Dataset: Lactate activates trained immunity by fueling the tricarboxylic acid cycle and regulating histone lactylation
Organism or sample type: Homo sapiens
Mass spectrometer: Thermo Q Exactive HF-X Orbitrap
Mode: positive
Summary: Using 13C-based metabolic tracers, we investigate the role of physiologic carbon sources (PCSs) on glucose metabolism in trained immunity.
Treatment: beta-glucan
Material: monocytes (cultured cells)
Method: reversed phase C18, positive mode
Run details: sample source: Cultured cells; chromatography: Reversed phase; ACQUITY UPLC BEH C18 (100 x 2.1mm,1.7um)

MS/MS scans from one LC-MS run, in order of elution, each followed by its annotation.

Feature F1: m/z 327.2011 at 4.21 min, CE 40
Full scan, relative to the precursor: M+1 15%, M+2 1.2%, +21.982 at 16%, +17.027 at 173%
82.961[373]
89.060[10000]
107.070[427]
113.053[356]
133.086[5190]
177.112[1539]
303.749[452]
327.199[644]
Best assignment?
[M+H]+ of C14H30O8: heptaethylene glycol, OCCOCCOCCOCCOCCOCCOCCO. Confidence 0.96.
Annotated peaks: m/z 89.060 C4H9O2+ (*CCOCCO) | m/z 107.070 C4H11O3+ (*OCCOCCO) | m/z 133.086 C6H13O3+ (*CCOCCOCCO) | m/z 177.112 C8H17O4+ (*CCOCCOCCOCCO) | m/z 327.199 precursor
Possible structures for C14H30O8 [M+H]+ (probability): heptaethylene glycol, OCCOCCOCCOCCOCCOCCOCCO, p=96% | none of these, p=4%

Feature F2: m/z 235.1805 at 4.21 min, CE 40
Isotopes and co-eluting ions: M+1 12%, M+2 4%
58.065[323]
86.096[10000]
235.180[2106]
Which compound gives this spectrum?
C14H23N2O+; most likely C14H22N2O as [M+H]+. No structure assigned. Confidence 0.99.
Annotated peaks: m/z 86.096 C5H12N+ | m/z 235.180 precursor

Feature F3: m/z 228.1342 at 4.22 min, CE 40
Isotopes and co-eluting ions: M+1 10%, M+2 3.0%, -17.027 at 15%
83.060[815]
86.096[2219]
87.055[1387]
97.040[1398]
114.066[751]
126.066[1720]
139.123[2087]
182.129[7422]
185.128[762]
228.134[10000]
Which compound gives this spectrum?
C10H18N3O3+; most likely C10H17N3O3 as [M+H]+. No structure assigned. Confidence 0.90.
Annotated peaks: m/z 83.060 C4H7N2+ | m/z 86.096 C5H12N+ | m/z 87.055 C3H7N2O+ | m/z 97.040 C4H5N2O+ | m/z 114.066 C4H8N3O+ | m/z 126.066 C5H8N3O+ | m/z 139.123 C8H15N2+ loss of C2H3NO3 | m/z 182.129 C9H16N3O+ loss of CH2O2 | m/z 185.128 C9H17N2O2+ loss of HNCO | m/z 228.134 precursor

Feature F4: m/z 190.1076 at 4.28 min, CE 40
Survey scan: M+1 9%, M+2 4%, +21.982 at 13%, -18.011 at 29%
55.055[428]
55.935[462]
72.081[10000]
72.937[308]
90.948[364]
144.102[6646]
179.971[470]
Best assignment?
The ion is C8H16NO4+. Confidence 1.00.
Annotated peaks: m/z 55.055 C4H7+ | m/z 72.081 C4H10N+ | m/z 144.102 C7H14NO2+ loss of CH2O2

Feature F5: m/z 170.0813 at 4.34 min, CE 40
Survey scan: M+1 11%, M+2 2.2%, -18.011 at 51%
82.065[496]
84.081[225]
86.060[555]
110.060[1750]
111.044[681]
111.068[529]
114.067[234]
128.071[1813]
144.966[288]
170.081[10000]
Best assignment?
The ion is C8H12NO3+. Confidence 1.00.
Annotated peaks: m/z 82.065 C5H8N+ loss of C3H4O3 | m/z 84.081 C5H10N+ loss of C3H2O3 | m/z 86.060 C4H8NO+ loss of C4H4O2 | m/z 110.060 C6H8NO+ loss of C2H4O2 | m/z 111.044 C6H7O2+ loss of C2H5NO | m/z 128.071 C6H10NO2+ loss of C2H2O | m/z 170.081 precursor

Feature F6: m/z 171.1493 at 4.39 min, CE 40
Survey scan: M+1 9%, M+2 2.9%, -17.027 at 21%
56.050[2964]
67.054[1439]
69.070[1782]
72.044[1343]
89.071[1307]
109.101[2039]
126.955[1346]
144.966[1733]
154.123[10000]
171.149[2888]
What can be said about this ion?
The ion is C9H19N2O+. Possibly formed in the source. Confidence 0.94.
Annotated peaks: m/z 56.050 C3H6N+ | m/z 67.054 C5H7+ | m/z 69.070 C5H9+ | m/z 72.044 C3H6NO+ loss of C6H13N | m/z 89.071 C3H9N2O+ loss of C6H10 | m/z 109.101 C8H13+ loss of CH6N2O | m/z 154.123 C9H16NO+ loss of NH3 | m/z 171.149 precursor

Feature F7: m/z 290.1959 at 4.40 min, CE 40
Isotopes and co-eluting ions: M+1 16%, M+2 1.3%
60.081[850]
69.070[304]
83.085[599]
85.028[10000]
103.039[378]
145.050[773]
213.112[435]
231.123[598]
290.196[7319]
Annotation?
Lipid: CAR 7:0;O (C14H27NO5, [M+H]+).
Annotated peaks: m/z 60.081 C3H10N+ | m/z 83.085 C6H11+ | m/z 85.028 C4H5O2+ | m/z 145.050 C6H9O4+ | m/z 213.112 C11H17O4+ loss of C3H11NO | m/z 231.123 C11H19O5+ loss of C3H9N | m/z 290.196 precursor

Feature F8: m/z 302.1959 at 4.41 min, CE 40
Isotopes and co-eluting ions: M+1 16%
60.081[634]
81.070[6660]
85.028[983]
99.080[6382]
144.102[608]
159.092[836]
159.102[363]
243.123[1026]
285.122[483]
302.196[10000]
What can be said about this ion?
The ion is C15H28NO5+. Confidence 1.00.
Annotated peaks: m/z 60.081 C3H10N+ | m/z 81.070 C6H9+ | m/z 85.028 C4H5O2+ | m/z 99.080 C6H11O+ | m/z 144.102 C7H14NO2+ | m/z 159.102 C8H15O3+ | m/z 243.123 C12H19O5+ loss of C3H9N | m/z 302.196 precursor

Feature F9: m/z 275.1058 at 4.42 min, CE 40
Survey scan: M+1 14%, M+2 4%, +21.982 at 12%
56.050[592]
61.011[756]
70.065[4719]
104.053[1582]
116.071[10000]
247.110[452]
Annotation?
C11H19N2O4S+; most likely C11H18N2O4S as [M+H]+. No structure assigned. Likely class: Carboxylic acids and derivatives. Confidence 1.00.
Annotated peaks: m/z 56.050 C3H6N+ | m/z 61.011 C2H5S+ | m/z 70.065 C4H8N+ | m/z 104.053 C4H10NS+ | m/z 116.071 C5H10NO2+ | m/z 247.110 C10H19N2O3S+ loss of CO
Possible structures for C11H18N2O4S [M+H]+ (probability): CSCCC(NC=O)C(=O)N1CCCC1C(=O)O (in silico), p=23% | none of these, p=77%

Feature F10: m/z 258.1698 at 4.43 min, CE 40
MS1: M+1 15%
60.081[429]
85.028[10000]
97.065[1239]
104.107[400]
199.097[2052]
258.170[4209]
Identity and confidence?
Level 3: CAR 6:1 | C13H23NO4 | [M+H]+.
Annotated peaks: m/z 60.081 C3H10N+ | m/z 85.028 C4H5O2+ | m/z 97.065 C6H9O+ | m/z 104.107 C5H14NO+ | m/z 199.097 C10H15O4+ loss of C3H9N | m/z 258.170 precursor

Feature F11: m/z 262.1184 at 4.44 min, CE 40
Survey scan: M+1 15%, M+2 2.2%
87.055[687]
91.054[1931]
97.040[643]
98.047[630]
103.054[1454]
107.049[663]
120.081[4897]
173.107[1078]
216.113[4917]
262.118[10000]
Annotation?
C13H16N3O3+; most likely C13H15N3O3 as [M+H]+. No structure assigned. Confidence 0.88.
Annotated peaks: m/z 87.055 C3H7N2O+ | m/z 91.054 C7H7+ | m/z 97.040 C4H5N2O+ | m/z 103.054 C8H7+ | m/z 107.049 C7H7O+ | m/z 120.081 C8H10N+ | m/z 173.107 C11H13N2+ loss of C2H3NO3 | m/z 216.113 C12H14N3O+ loss of CH2O2 | m/z 262.118 precursor

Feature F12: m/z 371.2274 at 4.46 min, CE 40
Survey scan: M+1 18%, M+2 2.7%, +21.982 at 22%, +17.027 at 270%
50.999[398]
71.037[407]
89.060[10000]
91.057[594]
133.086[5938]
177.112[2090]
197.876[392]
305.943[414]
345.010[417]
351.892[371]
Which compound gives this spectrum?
[M+H]+ of C16H34O9: Octaethylene glycol, OCCOCCOCCOCCOCCOCCOCCOCCO. Likely class: Organooxygen compounds. Confidence 0.90.
Annotated peaks: m/z 89.060 C4H9O2+ (*CCOCCO) | m/z 133.086 C6H13O3+ (*CCOCCOCCO) | m/z 177.112 C8H17O4+ (*CCOCCOCCOCCO)
Possible structures for C16H34O9 [M+H]+ (probability): Octaethylene glycol, OCCOCCOCCOCCOCCOCCOCCOCCO, p=90% | none of these, p=10%

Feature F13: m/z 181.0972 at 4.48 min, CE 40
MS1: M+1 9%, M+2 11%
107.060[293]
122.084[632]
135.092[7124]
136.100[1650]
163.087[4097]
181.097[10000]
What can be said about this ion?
The ion is C9H13N2O2+. Possibly formed in the source. Confidence 1.00.
Annotated peaks: m/z 107.060 C6H7N2+ loss of C3H6O2 | m/z 135.092 C8H11N2+ loss of CH2O2 | m/z 136.100 C8H12N2+• | m/z 163.087 C9H11N2O+ loss of H2O | m/z 181.097 precursor

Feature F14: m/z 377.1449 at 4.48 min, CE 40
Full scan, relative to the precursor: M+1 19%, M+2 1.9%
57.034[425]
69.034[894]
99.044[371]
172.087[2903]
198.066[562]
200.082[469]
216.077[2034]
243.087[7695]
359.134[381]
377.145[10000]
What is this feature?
Putatively Riboflavin (C17H20N4O6, [M+H]+): Cc1cc2nc3c(=O)[nH]c(=O)nc-3n(CC(O)C(O)C(O)CO)c2cc1C.
Annotated peaks: m/z 57.034 C3H5O+ | m/z 69.034 C4H5O+ | m/z 99.044 C5H7O2+ | m/z 172.087 C10H10N3+ | m/z 198.066 C11H8N3O+ | m/z 200.082 C11H10N3O+ | m/z 216.077 C11H10N3O2+ | m/z 359.134 C17H19N4O5+ loss of H2O | m/z 377.145 precursor

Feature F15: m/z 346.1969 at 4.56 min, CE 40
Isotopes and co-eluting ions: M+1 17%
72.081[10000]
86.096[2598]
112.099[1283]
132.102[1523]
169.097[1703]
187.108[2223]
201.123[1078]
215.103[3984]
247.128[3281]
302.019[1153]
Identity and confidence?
C15H28N3O6+; most likely C15H27N3O6 as [M+H]+. No structure assigned. Confidence 0.96.
Annotated peaks: m/z 72.081 C4H10N+ | m/z 86.096 C5H12N+ | m/z 132.102 C6H14NO2+ | m/z 169.097 C8H13N2O2+ | m/z 187.108 C8H15N2O3+ | m/z 201.123 C9H17N2O3+ | m/z 215.103 C9H15N2O4+ | m/z 247.128 C10H19N2O5+ loss of C5H9NO
Possible structures for C15H27N3O6 [M+H]+ (probability): Val-Asp-Ile, CCC(C)C(NC(=O)C(CC(=O)O)NC(=O)C(N)C(C)C)C(=O)O, p=9% | Val-Asp-Leu, CC(C)CC(NC(=O)C(CC(=O)O)NC(=O)C(N)C(C)C)C(=O)O, p=7% | none of these, p=84%

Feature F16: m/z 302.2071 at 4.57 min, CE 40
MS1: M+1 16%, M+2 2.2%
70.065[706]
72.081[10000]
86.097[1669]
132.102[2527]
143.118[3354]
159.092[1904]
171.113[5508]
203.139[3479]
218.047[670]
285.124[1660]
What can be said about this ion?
C14H28N3O4+; most likely C14H27N3O4 as [M+H]+. No structure assigned. Confidence 0.92.
Annotated peaks: m/z 70.065 C4H8N+ | m/z 72.081 C4H10N+ | m/z 86.097 C5H12N+ | m/z 132.102 C6H14NO2+ | m/z 143.118 C7H15N2O+ | m/z 159.092 C10H11N2+ | m/z 171.113 C8H15N2O2+ | m/z 203.139 C9H19N2O3+ loss of C5H9NO
Possible structures for C14H27N3O4 [M+H]+ (probability): Ala-Val-Ile, CCC(C)C(NC(=O)C(NC(=O)C(C)N)C(C)C)C(=O)O, p=16% | Ala-Val-Leu, CC(C)CC(NC(=O)C(NC(=O)C(C)N)C(C)C)C(=O)O, p=12% | none of these, p=72%

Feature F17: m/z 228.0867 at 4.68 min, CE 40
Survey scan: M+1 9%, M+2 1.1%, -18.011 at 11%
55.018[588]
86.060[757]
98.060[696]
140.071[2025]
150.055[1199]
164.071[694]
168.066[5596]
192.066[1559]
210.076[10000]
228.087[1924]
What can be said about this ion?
C10H14NO5+; most likely C10H13NO5 as [M+H]+. No structure assigned. Confidence 0.76.
Annotated peaks: m/z 55.018 C3H3O+ | m/z 86.060 C4H8NO+ | m/z 98.060 C5H8NO+ | m/z 140.071 C7H10NO2+ loss of C3H4O3 | m/z 150.055 C8H8NO2+ loss of C2H6O3 | m/z 164.071 C9H10NO2+ loss of CH2O2 + H2O | m/z 168.066 C8H10NO3+ loss of C2H4O2 | m/z 192.066 C10H10NO3+ loss of 2 H2O | m/z 210.076 C10H12NO4+ loss of H2O | m/z 228.087 precursor

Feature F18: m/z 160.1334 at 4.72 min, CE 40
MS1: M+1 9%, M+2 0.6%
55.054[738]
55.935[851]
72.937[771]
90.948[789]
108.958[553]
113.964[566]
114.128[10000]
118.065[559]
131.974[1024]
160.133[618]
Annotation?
The ion is C8H18NO2+. Confidence 1.00.
Annotated peaks: m/z 55.054 C4H7+ | m/z 114.128 C7H16N+ loss of CH2O2 | m/z 160.133 precursor

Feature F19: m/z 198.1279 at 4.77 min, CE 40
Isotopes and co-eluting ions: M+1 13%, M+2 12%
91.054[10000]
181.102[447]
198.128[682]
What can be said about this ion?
The ion is C14H16N+. Confidence 1.00.
Annotated peaks: m/z 91.054 C7H7+ | m/z 181.102 C14H13+ loss of NH3 | m/z 198.128 precursor

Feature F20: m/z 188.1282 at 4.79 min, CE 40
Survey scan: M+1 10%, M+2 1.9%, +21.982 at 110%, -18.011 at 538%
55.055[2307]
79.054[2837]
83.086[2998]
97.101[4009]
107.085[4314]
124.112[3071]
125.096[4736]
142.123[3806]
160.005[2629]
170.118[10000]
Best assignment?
C9H18NO3+; most likely C9H17NO3 as [M+H]+. No structure assigned. Likely class: Fatty Acyls. Confidence 0.93.
Annotated peaks: m/z 55.055 C4H7+ | m/z 79.054 C6H7+ | m/z 83.086 C6H11+ | m/z 97.101 C7H13+ loss of C2H5NO3 | m/z 107.085 C8H11+ loss of CH7NO3 | m/z 124.112 C8H14N+ loss of CH2O2 + H2O | m/z 125.096 C8H13O+ loss of CH5NO2 | m/z 142.123 C8H16NO+ loss of CH2O2 | m/z 170.118 C9H16NO2+ loss of H2O
Possible structures for C9H17NO3 [M+H]+ (probability): 9-amino-9-oxononanoic acid, NC(=O)CCCCCCCC(=O)O, p=52% | 8-amino-7-oxononanoic acid, CC(N)C(=O)CCCCCC(=O)O, p=7% | 8-amino-2-methyl-8-oxooctanoic acid, CC(CCCCCC(N)=O)C(=O)O, p=5% | none of these, p=36%

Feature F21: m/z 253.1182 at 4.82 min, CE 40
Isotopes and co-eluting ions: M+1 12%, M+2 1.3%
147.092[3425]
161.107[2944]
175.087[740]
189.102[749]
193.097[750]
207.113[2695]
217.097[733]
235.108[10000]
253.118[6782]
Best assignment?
C12H17N2O4+; most likely C12H16N2O4 as [M+H]+. No structure assigned. Confidence 0.98.
Annotated peaks: m/z 147.092 C9H11N2+ | m/z 161.107 C10H13N2+ loss of C2H4O4 | m/z 175.087 C10H11N2O+ loss of C2H6O3 | m/z 189.102 C11H13N2O+ loss of CH2O2 + H2O | m/z 193.097 C10H13N2O2+ loss of C2H4O2 | m/z 207.113 C11H15N2O2+ loss of CH2O2 | m/z 217.097 C12H13N2O2+ loss of 2 H2O | m/z 235.108 C12H15N2O3+ loss of H2O | m/z 253.118 precursor
Possible structures for C12H16N2O4 [M+H]+ (probability): 3-ethyl-2,5-pyrazinedipropanoic acid, CCc1nc(CCC(=O)O)cnc1CCC(=O)O, p=43% | Cc1nc(CCC(=O)O)c(C)nc1CCC(=O)O, p=11% | O=C(O)CCCc1cnc(CCCC(=O)O)cn1 (in silico), p=3% | none of these, p=43%

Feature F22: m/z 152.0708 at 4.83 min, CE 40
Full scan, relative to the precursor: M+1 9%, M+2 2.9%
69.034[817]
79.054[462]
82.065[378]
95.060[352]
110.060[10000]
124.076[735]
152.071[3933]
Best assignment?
The ion is C8H10NO2+. Confidence 1.00.
Annotated peaks: m/z 69.034 C4H5O+ loss of C4H5NO | m/z 79.054 C6H7+ loss of C2H3NO2 | m/z 110.060 C6H8NO+ loss of C2H2O | m/z 124.076 C7H10NO+ loss of CO | m/z 152.071 precursor

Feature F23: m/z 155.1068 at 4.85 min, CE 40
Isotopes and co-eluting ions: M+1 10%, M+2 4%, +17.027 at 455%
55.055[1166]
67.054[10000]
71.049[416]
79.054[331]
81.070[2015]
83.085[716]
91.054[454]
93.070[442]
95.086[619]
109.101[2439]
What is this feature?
C9H15O2+; most likely C9H14O2 as [M+H]+. No structure assigned. Confidence 0.81.
Annotated peaks: m/z 55.055 C4H7+ | m/z 67.054 C5H7+ loss of C4H8O2 | m/z 71.049 C4H7O+ loss of C5H8O | m/z 81.070 C6H9+ loss of C3H6O2 | m/z 83.085 C6H11+ loss of C3H4O2 | m/z 91.054 C7H7+ loss of C2H8O2 | m/z 93.070 C7H9+ loss of C2H6O2 | m/z 95.086 C7H11+ loss of C2H4O2 | m/z 109.101 C8H13+ loss of CH2O2

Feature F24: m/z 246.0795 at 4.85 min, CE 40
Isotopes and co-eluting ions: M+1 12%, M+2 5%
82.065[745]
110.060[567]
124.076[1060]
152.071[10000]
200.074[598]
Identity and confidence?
C10H16NO4S+; most likely C10H15NO4S as [M+H]+. No structure assigned. Confidence 0.76.
Annotated peaks: m/z 82.065 C5H8N+ | m/z 110.060 C6H8NO+ | m/z 124.076 C7H10NO+ | m/z 152.071 C8H10NO2+ loss of C2H6O2S | m/z 200.074 C9H14NO2S+ loss of CH2O2
Possible structures for C10H15NO4S [M+H]+ (probability): CSCCC(C(=O)O)N1C(=O)CC(C)C1=O, p=11% | 2-(2,6-dioxopiperidin-1-yl)-4-methylsulfanylbutanoic acid, CSCCC(C(=O)O)N1C(=O)CCCC1=O, p=5% | none of these, p=84%

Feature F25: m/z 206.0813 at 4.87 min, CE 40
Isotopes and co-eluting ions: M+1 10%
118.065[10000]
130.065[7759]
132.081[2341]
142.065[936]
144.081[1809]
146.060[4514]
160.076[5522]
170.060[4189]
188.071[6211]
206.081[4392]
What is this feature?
[M+H]+ of Indolelactic acid (C11H11NO3); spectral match. O=C(O)C(O)Cc1c[nH]c2ccccc12.
Annotated peaks: m/z 118.065 C8H8N+ (*c1c[nH]c2ccccc12) | m/z 130.065 C9H8N+ indolylmethyl (quinolinium) | m/z 132.081 C9H10N+ (*Cc1c[nH]c2ccccc12) | m/z 142.065 C10H8N+ loss of CH2O2 + H2O | m/z 144.081 C10H10N+ loss of CH2O3 | m/z 146.060 C9H8NO+ loss of C2H4O2 | m/z 160.076 C10H10NO+ loss of CH2O2 | m/z 170.060 C11H8NO+ loss of 2 H2O | m/z 188.071 C11H10NO2+ loss of H2O | m/z 206.081 precursor

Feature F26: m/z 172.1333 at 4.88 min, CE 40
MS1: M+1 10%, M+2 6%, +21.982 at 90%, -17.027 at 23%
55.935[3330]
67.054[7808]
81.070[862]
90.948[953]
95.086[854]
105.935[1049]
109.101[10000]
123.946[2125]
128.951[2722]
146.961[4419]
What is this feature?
The ion is C9H18NO2+. This ion alone may not settle the call. Confidence 0.94.
Annotated peaks: m/z 67.054 C5H7+ | m/z 81.070 C6H9+ loss of C3H9NO2 | m/z 95.086 C7H11+ loss of C2H7NO2 | m/z 109.101 C8H13+ loss of CH5NO2

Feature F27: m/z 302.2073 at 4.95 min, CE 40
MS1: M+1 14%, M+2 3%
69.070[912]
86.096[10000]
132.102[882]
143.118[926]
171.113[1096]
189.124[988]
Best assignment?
C14H28N3O4+; most likely C14H27N3O4 as [M+H]+. No structure assigned. Confidence 0.97.
Annotated peaks: m/z 69.070 C5H9+ | m/z 86.096 C5H12N+ | m/z 132.102 C6H14NO2+ | m/z 143.118 C7H15N2O+ | m/z 171.113 C8H15N2O2+ | m/z 189.124 C8H17N2O3+
Possible structures for C14H27N3O4 [M+H]+ (probability): CC(C)CC(N)C(=O)NCC(=O)NC(CC(C)C)C(=O)O, p=13% | Leu-Gly-Ile, CCC(C)C(NC(=O)CNC(=O)C(N)CC(C)C)C(=O)O, p=8% | Ile-Gly-Leu, CCC(C)C(N)C(=O)NCC(=O)NC(CC(C)C)C(=O)O, p=7% | Ile-Gly-Ile, CCC(C)C(N)C(=O)NCC(=O)NC(C(=O)O)C(C)CC, p=5% | none of these, p=67%

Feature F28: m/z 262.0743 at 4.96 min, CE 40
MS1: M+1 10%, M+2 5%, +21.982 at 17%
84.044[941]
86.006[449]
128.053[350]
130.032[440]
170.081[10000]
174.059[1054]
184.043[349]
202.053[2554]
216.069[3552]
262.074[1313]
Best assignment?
The ion is C10H16NO5S+. Likely class: Carboxylic acids and derivatives. Confidence 0.97.
Annotated peaks: m/z 84.044 C4H6NO+ | m/z 86.006 C3H4NS+ | m/z 130.032 C5H8NOS+ | m/z 170.081 C8H12NO3+ loss of C2H4O2S | m/z 174.059 C7H12NO2S+ loss of C3H4O3 | m/z 202.053 C8H12NO3S+ loss of C2H4O2 | m/z 216.069 C9H14NO3S+ loss of CH2O2 | m/z 262.074 precursor
Possible structures for C10H17NO6S [M+H-H2O]+ (probability): O=C(O)CCCC(NC(CCS)C(=O)O)C(=O)O, p=6% | CSCCC(NC(CCC(=O)O)C(=O)O)C(=O)O, p=4% | none of these, p=90%

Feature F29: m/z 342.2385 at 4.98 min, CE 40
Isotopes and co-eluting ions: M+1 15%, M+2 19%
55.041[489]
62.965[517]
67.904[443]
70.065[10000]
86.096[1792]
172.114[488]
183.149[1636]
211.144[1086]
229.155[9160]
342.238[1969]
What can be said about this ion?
Neutral formula C17H31N3O4 ([M+H]+); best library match diprotin A, SMILES CCC(C)C(N)C(=O)N1CCCC1C(=O)NC(C(=O)O)C(C)CC. Isomers are not excluded.
Annotated peaks: m/z 70.065 C4H8N+ | m/z 86.096 C5H12N+ | m/z 183.149 C10H19N2O+ | m/z 211.144 C11H19N2O2+ | m/z 229.155 C11H21N2O3+ | m/z 342.238 precursor

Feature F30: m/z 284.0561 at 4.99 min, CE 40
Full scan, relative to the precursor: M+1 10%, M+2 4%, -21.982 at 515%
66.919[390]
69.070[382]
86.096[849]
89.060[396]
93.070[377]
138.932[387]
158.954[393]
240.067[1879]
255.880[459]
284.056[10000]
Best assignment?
The ion is C10H15NNaO5S+. This ion alone may not settle the call. Confidence 0.95.
Annotated peaks: m/z 69.070 C5H9+ | m/z 86.096 C5H12N+ | m/z 89.060 C4H9O2+ | m/z 93.070 C7H9+ | m/z 240.067 C9H15NNaO3S+ loss of CO2 | m/z 284.056 precursor

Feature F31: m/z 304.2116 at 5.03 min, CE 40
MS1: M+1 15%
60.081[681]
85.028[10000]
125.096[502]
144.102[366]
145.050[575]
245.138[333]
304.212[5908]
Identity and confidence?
Level 3: CAR 8:0;O | C15H29NO5 | [M+H]+.
Annotated peaks: m/z 60.081 C3H10N+ | m/z 85.028 C4H5O2+ | m/z 125.096 C8H13O+ | m/z 145.050 C6H9O4+ | m/z 304.212 precursor

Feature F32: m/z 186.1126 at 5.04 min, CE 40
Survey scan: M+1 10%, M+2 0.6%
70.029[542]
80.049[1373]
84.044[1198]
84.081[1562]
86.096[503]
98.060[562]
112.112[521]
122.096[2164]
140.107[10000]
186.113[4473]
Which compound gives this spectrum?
The ion is C9H16NO3+. Confidence 1.00.
Annotated peaks: m/z 70.029 C3H4NO+ | m/z 80.049 C5H6N+ | m/z 84.044 C4H6NO+ | m/z 84.081 C5H10N+ | m/z 86.096 C5H12N+ | m/z 98.060 C5H8NO+ loss of C4H8O2 | m/z 112.112 C7H14N+ loss of C2H2O3 | m/z 122.096 C8H12N+ loss of CH2O2 + H2O | m/z 140.107 C8H14NO+ loss of CH2O2 | m/z 186.113 precursor

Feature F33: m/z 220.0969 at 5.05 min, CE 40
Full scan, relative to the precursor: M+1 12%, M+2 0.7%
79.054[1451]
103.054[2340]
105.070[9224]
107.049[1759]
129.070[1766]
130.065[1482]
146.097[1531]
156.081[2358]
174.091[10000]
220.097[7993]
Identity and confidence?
The ion is C12H14NO3+. Likely class: Carboxylic acids and derivatives. Confidence 0.99.
Annotated peaks: m/z 79.054 C6H7+ | m/z 103.054 C8H7+ | m/z 105.070 C8H9+ | m/z 107.049 C7H7O+ | m/z 129.070 C10H9+ loss of C2H5NO3 | m/z 130.065 C9H8N+ loss of C3H6O3 | m/z 146.097 C10H12N+ loss of C2H2O3 | m/z 156.081 C11H10N+ loss of CH2O2 + H2O | m/z 174.091 C11H12NO+ loss of CH2O2 | m/z 220.097 precursor

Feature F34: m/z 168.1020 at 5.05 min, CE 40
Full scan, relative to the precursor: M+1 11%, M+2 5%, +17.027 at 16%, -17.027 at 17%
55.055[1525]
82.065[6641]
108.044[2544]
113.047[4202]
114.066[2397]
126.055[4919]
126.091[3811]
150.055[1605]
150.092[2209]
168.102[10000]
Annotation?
The ion is C9H14NO2+. Confidence 0.92.
Annotated peaks: m/z 55.055 C4H7+ | m/z 82.065 C5H8N+ loss of C4H6O2 | m/z 108.044 C6H6NO+ loss of C3H8O | m/z 126.055 C6H8NO2+ loss of C3H6 | m/z 126.091 C7H12NO+ loss of C2H2O | m/z 150.092 C9H12NO+ loss of H2O | m/z 168.102 precursor

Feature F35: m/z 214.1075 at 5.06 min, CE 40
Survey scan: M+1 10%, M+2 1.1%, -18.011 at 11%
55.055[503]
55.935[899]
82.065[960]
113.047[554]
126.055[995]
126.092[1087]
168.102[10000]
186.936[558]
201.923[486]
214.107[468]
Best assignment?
C10H16NO4+; most likely C10H15NO4 as [M+H]+. No structure assigned. Likely class: Carboxylic acids and derivatives. Confidence 0.93.
Annotated peaks: m/z 55.055 C4H7+ | m/z 82.065 C5H8N+ | m/z 126.055 C6H8NO2+ loss of C4H8O2 | m/z 126.092 C7H12NO+ loss of C3H4O3 | m/z 168.102 C9H14NO2+ loss of CH2O2 | m/z 214.107 precursor
Possible structures for C10H15NO4 [M+H]+ (probability): kainic acid, C=C(C)C1CNC(C(=O)O)C1CC(=O)O, p=4% | CC1(C)OC(=O)CC2C(C(=O)O)NCC21, p=4% | CC(=O)C=CC(=O)NC(C(=O)O)C(C)C (in silico), p=4% | none of these, p=88%

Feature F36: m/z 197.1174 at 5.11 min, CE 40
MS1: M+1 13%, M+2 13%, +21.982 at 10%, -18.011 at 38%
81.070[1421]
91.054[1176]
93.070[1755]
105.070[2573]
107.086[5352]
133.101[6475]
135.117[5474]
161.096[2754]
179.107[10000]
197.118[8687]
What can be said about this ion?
Neutral formula C11H16O3 ([M+H]+); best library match Loliolide, SMILES CC1(C)CC(O)CC2(C)OC(=O)C=C12.
Annotated peaks: m/z 81.070 C6H9+ | m/z 91.054 C7H7+ | m/z 93.070 C7H9+ | m/z 105.070 C8H9+ loss of C3H8O3 | m/z 107.086 C8H11+ loss of C3H6O3 | m/z 133.101 C10H13+ loss of CH2O2 + H2O | m/z 135.117 C10H15+ loss of CH2O3 | m/z 161.096 C11H13O+ loss of 2 H2O | m/z 179.107 C11H15O2+ loss of H2O | m/z 197.118 precursor

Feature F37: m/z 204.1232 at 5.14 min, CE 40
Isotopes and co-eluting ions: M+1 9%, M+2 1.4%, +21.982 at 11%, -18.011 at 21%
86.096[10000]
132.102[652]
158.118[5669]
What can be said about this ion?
The ion is C9H18NO4+. Confidence 1.00.
Annotated peaks: m/z 86.096 C5H12N+ | m/z 132.102 C6H14NO2+ loss of C3H4O2 | m/z 158.118 C8H16NO2+ loss of CH2O2

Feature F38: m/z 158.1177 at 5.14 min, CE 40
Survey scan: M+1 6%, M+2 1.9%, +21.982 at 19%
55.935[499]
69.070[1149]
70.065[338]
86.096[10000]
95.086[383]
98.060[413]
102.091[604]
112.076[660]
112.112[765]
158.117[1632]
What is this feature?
The ion is C8H16NO2+. Possibly formed in the source. Confidence 0.99.
Annotated peaks: m/z 69.070 C5H9+ loss of C3H7NO2 | m/z 86.096 C5H12N+ loss of C3H4O2 | m/z 98.060 C5H8NO+ loss of C3H8O | m/z 102.091 C5H12NO+ loss of C3H4O | m/z 112.076 C6H10NO+ loss of C2H6O | m/z 112.112 C7H14N+ loss of CH2O2 | m/z 158.117 precursor
